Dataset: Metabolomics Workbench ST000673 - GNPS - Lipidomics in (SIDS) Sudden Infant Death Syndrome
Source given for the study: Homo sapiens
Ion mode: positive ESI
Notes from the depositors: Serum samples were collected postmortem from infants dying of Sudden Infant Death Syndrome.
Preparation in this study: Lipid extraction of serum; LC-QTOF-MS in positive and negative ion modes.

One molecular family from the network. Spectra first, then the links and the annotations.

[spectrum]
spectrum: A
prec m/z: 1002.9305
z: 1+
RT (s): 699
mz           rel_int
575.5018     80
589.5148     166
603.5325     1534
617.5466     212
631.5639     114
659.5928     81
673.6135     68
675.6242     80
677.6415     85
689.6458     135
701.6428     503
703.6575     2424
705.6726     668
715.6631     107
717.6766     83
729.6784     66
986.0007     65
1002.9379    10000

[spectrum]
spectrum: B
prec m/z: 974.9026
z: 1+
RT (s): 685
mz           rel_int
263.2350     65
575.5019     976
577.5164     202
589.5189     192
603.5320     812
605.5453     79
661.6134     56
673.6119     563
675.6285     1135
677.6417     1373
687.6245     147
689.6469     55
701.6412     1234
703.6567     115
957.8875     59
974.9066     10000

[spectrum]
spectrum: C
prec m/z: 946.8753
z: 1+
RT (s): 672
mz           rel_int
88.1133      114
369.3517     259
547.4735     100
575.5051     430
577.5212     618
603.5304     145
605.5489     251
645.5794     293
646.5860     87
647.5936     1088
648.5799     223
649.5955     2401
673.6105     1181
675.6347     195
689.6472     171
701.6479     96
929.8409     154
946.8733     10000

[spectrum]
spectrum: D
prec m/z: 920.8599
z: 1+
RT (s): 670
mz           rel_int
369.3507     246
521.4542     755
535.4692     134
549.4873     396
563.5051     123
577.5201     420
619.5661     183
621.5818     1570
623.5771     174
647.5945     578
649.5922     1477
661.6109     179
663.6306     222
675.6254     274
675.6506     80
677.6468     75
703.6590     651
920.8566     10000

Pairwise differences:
A = B +C2H4 (28.0278)
B = D +C4H6 (54.0428)
C = D +C2H2 (26.0154)

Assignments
B: Tentative composition C62H120NO6+.
A: Tentative composition C64H124NO6+.
D: triacylglycerol; TG 55:1; C58H110O6; [M+NH4]+.
C: Assigned ions: 673.6105 C44H81O4+, 647.5936 C42H79O4+, 577.5212 C37H69O4+, 575.5051 C37H67O4+. [M+NH4]+ of TG 57:2, C60H112O6 (rule-based lipid annotation).
